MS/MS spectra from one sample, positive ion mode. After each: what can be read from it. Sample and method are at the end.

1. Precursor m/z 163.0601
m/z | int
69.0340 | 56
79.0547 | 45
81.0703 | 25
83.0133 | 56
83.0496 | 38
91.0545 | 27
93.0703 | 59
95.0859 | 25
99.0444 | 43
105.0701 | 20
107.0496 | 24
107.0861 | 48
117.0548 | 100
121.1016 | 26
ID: Ion formula C6H11O5+; adduct and structure open. Estimated probability 1.00. RT 5 s.
Assigned peaks: 117.0548: C5H9O3+ (loss of CH2O2); 99.0444: C5H7O2+ (loss of CH2O2 + H2O); 83.0496: C5H7O+ (loss of CH4O4); 83.0133: C4H3O2+ (loss of C2H8O3); 69.0340: C4H5O+ (loss of C2H6O4)

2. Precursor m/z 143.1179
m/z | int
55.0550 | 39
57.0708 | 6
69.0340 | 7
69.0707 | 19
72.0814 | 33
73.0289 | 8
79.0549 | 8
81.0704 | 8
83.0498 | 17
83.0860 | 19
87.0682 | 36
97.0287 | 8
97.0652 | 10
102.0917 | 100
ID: Ion formula probably C7H15N2O+. Estimated probability 0.90. RT 11 s.
Assigned peaks: 102.0917: C5H12NO+ (loss of C2H3N); 97.0652: C6H9O+ (loss of CH6N2); 83.0860: C6H11+ (loss of CH4N2O); 83.0498: C5H7O+ (loss of C2H8N2); 81.0704: C6H9+ (loss of CH6N2O); 79.0549: C6H7+ (loss of CH8N2O); 72.0814: C4H10N+ (loss of C3H5NO); 69.0707: C5H9+ (loss of C2H6N2O); 69.0340: C4H5O+ (loss of C3H10N2); 57.0708: C4H9+ (loss of C3H6N2O); 55.0550: C4H7+ (loss of C3H8N2O)

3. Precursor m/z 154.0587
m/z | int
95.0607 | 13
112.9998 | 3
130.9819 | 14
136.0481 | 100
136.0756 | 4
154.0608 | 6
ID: Ion formula C4H9N3NaO2+; adduct and structure open. Likely class: Carboxylic acids and derivatives. Estimated probability 0.94. RT 22 s.
Assigned peaks: 154.0608: C4H9N3NaO2+ (precursor); 136.0481: C4H7N3NaO+ (loss of H2O)
Possible structures for C4H9N3O2 [M+Na]+ (probability): 40% Creatine, CN(CC(=O)O)C(=N)N; 7% 2-carbamimidamidopropanoic acid, CC(NC(=N)N)C(=O)O; 53% something else

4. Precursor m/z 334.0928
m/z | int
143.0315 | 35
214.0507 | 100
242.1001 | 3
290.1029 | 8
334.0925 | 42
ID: Likely formula C11H21NO7S ([M+Na]+, ion C11H21NNaO7S+). Likely class: Carboxylic acids and derivatives. Estimated probability 0.94. RT 29 s.
Assigned peaks: 334.0925: C11H21NNaO7S+ (precursor); 290.1029: C10H21NNaO5S+ (loss of CO2); 214.0507: C7H13NNaO3S+; 143.0315: C4H8NaO4+
Possible structures for C11H21NO7S [M+Na]+ (probability): 12% CSCCC(NC(C=O)C(O)C(O)C(O)CO)C(=O)O (in silico); 88% something else

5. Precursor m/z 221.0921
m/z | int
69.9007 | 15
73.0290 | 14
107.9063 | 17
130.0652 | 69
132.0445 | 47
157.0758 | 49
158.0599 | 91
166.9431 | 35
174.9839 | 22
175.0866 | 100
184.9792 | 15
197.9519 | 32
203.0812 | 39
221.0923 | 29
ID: Likely formula C11H12N2O3 ([M+H]+, ion C11H13N2O3+). Estimated probability 0.96. RT 33 s.
Assigned peaks: 221.0923: C11H13N2O3+ (precursor); 203.0812: C11H11N2O2+ (loss of H2O); 175.0866: C10H11N2O+ (loss of CH2O2); 158.0599: C10H8NO+ (loss of CH5NO2); 157.0758: C10H9N2+ (loss of CH2O2 + H2O); 132.0445: C8H6NO+ (loss of C3H7NO2); 130.0652: C9H8N+ (loss of C2H5NO3); 73.0290: C3H5O2+
Possible structures for C11H12N2O3 [M+H]+ (probability): 35% Oxindolylalanine, NC(CC1C(=O)Nc2ccccc21)C(=O)O; 6% 2-amino-3-(3-hydroxyindol-3-yl)propanoic acid, NC(CC1(O)C=Nc2ccccc21)C(=O)O; 6% O=CC1CC2(O)c3ccccc3NC2(O)N1; 3% O=C(O)C1CC2c3ccccc3NOC2N1; 50% something else

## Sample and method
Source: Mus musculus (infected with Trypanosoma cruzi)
MS platform: Q Exactive
Study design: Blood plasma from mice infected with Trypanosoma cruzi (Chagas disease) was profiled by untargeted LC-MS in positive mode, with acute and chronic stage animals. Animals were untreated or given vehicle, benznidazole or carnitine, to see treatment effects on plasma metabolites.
Run details: treatment: benznidazole; latitude and longitude as deposited: 35.19 N, 97.44 W; material: blood plasma; extract: methanol (100%); method: polar C18, positive mode, Q Exactive; health: acute Chagas disease
Study: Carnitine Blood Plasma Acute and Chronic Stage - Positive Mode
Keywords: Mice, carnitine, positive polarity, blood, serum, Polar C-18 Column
